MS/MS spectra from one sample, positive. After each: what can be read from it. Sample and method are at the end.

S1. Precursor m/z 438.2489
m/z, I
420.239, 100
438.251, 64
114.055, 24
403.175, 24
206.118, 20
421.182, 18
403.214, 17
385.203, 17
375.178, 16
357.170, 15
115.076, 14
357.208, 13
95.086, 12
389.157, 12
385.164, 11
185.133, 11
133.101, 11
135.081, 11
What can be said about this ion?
Best ion formula, uncertain: C23H36NO7+. Retention 462 s.
Annotated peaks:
- m/z 438.251 C23H36NO7+ precursor
- m/z 420.239 C23H34NO6+ (loss of H2O)
- m/z 357.170 C21H25O5+ (loss of C2H11NO2)
- m/z 206.118 C12H16NO2+
- m/z 185.133 C14H17+
- m/z 135.081 C9H11O+
- m/z 133.101 C10H13+
- m/z 115.076 C6H11O2+
- m/z 114.055 C5H8NO2+
- m/z 95.086 C7H11+

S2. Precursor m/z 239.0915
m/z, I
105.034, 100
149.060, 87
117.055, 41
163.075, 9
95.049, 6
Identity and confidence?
C12H15O5+; most likely C12H14O5 as [M+H]+. No structure assigned. Retention 465 s.
Annotated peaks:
- m/z 163.075 C10H11O2+ (loss of C2H4O3)
- m/z 149.060 C9H9O2+ (loss of C3H6O3)
- m/z 117.055 C5H9O3+ (loss of C7H6O2)
- m/z 105.034 C7H5O+ (loss of C5H10O4)
- m/z 95.049 C6H7O+ (loss of C6H8O4)

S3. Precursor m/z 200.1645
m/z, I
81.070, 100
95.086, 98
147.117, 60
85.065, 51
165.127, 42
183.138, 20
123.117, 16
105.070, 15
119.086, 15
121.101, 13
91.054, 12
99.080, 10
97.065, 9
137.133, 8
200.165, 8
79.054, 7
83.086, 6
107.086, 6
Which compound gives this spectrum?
Composition C11H22NO2+; not identified further. Retention 465 s.
Annotated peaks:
- m/z 200.165 C11H22NO2+ precursor
- m/z 183.138 C11H19O2+ (loss of NH3)
- m/z 165.127 C11H17O+ (loss of H2O + NH3)
- m/z 147.117 C11H15+ (loss of 2 H2O + NH3)
- m/z 137.133 C10H17+ (loss of CH5NO2)
- m/z 123.117 C9H15+ (loss of C2H7NO2)
- m/z 121.101 C9H13+ (loss of C2H9NO2)
- m/z 119.086 C9H11+ (loss of C2H11NO2)
- m/z 107.086 C8H11+ (loss of C3H11NO2)
- m/z 105.070 C8H9+ (loss of C3H13NO2)
- m/z 99.080 C6H11O+ (loss of C5H11NO)
- m/z 97.065 C6H9O+ (loss of C5H13NO)
- m/z 95.086 C7H11+ (loss of C4H11NO2)
- m/z 91.054 C7H7+ (loss of C4H15NO2)
- m/z 85.065 C5H9O+ (loss of C6H13NO)
- m/z 83.086 C6H11+ (loss of C5H11NO2)
- m/z 81.070 C6H9+ (loss of C5H13NO2)
- m/z 79.054 C6H7+ (loss of C5H15NO2)

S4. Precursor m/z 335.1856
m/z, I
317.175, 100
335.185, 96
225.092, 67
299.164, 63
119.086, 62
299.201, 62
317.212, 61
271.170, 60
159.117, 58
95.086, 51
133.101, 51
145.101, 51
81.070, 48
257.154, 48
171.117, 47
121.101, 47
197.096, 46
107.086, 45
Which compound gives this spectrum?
Composition C19H27O5+; not identified further. Retention 463 s.
Annotated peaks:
- m/z 335.185 C19H27O5+ precursor
- m/z 317.175 C19H25O4+ (loss of H2O)
- m/z 299.164 C19H23O3+ (loss of 2 H2O)
- m/z 271.170 C18H23O2+ (loss of CH2O2 + H2O)
- m/z 257.154 C17H21O2+ (loss of C2H6O3)
- m/z 171.117 C13H15+ (loss of C6H12O5)
- m/z 159.117 C12H15+ (loss of C7H12O5)
- m/z 145.101 C11H13+ (loss of C8H14O5)
- m/z 133.101 C10H13+
- m/z 121.101 C9H13+
- m/z 119.086 C9H11+
- m/z 107.086 C8H11+
- m/z 95.086 C7H11+
- m/z 81.070 C6H9+

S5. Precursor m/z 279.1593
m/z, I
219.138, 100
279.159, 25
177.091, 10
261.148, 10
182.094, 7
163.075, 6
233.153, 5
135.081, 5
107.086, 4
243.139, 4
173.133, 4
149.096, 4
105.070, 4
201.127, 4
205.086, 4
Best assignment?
C16H23O4+; most likely C16H22O4 as [M+H]+. No structure assigned. Retention 462 s.
Annotated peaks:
- m/z 279.159 C16H23O4+ precursor
- m/z 261.148 C16H21O3+ (loss of H2O)
- m/z 243.139 C16H19O2+ (loss of 2 H2O)
- m/z 233.153 C15H21O2+ (loss of CH2O2)
- m/z 219.138 C14H19O2+ (loss of C2H4O2)
- m/z 205.086 C12H13O3+ (loss of C4H10O)
- m/z 201.127 C14H17O+ (loss of C2H6O3)
- m/z 177.091 C11H13O2+ (loss of C5H10O2)
- m/z 173.133 C13H17+ (loss of C3H6O4)
- m/z 163.075 C10H11O2+ (loss of C6H12O2)
- m/z 149.096 C10H13O+ (loss of C6H10O3)
- m/z 135.081 C9H11O+ (loss of C7H12O3)
- m/z 107.086 C8H11+ (loss of C8H12O4)
- m/z 105.070 C8H9+ (loss of C8H14O4)

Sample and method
Source given for the study: environmental samples
Mass spectrometer: Q Exactive
Study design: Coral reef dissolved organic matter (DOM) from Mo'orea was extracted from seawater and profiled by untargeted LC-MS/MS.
Setting: coral reef, Mo'orea
Material: seawater DOM (PPL extract)
Method: Q Exactive LC-MS/MS, PPL extract
Data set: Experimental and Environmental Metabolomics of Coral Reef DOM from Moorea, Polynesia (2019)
